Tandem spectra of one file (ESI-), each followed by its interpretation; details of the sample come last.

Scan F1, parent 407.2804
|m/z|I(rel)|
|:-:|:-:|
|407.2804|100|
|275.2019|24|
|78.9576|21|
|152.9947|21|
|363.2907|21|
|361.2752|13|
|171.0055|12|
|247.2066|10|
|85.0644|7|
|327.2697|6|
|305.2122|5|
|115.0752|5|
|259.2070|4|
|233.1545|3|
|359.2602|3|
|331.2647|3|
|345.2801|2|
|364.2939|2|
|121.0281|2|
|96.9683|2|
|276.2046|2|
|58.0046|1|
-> The ion is C24H39O5-. Likely class: Fatty Acyls. CE 27.5.
Fragment ions: 407.2804 C24H39O5- precursor | 363.2907 C23H39O3- (CO2 lost) | 361.2752 C23H37O3- (CH2O2 lost) | 359.2602 C23H35O3- (CH4O2 lost) | 345.2801 C23H37O2- (CH2O3 lost) | 331.2647 C22H35O2- (C2H4O3 lost) | 327.2697 C23H35O- (CH4O4 lost) | 305.2122 C19H29O3- (C5H10O2 lost) | 275.2019 C18H27O2- (C6H12O3 lost) | 259.2070 C18H27O- (C6H12O4 lost) | 247.2066 C17H27O- (C7H12O4 lost) | 233.1545 C15H21O2- (C9H18O3 lost)

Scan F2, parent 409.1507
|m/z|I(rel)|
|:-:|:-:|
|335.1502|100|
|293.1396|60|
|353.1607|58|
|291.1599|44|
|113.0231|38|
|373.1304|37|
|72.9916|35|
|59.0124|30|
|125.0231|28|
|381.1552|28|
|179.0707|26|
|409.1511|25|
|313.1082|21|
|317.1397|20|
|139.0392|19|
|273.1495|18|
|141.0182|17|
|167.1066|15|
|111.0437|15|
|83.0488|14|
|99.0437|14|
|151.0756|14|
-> The ion is C20H25O9-. CE 27.5.
Fragment ions: 409.1511 C20H25O9- precursor | 381.1552 C19H25O8- (CO lost) | 373.1304 C20H21O7- (2 H2O lost) | 353.1607 C18H25O7- (C2O2 lost) | 335.1502 C18H23O6- (C2H2O3 lost) | 317.1397 C18H21O5- (C2H4O4 lost) | 313.1082 C18H17O5- (C2H8O4 lost) | 293.1396 C16H21O5- (C4H4O4 lost) | 291.1599 C17H23O4- (C3H2O5 lost) | 273.1495 C17H21O3- (C3H4O6 lost) | 179.0707 C10H11O3-

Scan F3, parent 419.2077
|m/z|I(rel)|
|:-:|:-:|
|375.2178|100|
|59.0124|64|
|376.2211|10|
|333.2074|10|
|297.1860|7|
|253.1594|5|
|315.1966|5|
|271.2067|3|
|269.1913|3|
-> C23H31O7-; most likely C23H32O7 as [M-H]-. No structure assigned. CE 27.5.
Fragment ions: 375.2178 C22H31O5- (CO2 lost) | 333.2074 C20H29O4- (C3H2O3 lost) | 315.1966 C20H27O3- (C3H4O4 lost) | 297.1860 C20H25O2- (C3H6O5 lost) | 253.1594 C18H21O- (C5H10O6 lost)

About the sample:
Source given for the study: Ginkgo biloba
Instrument: Q Exactive
Data set: Reference metabolome of Ginkgo biloba, several tissues, redundant spectra removed
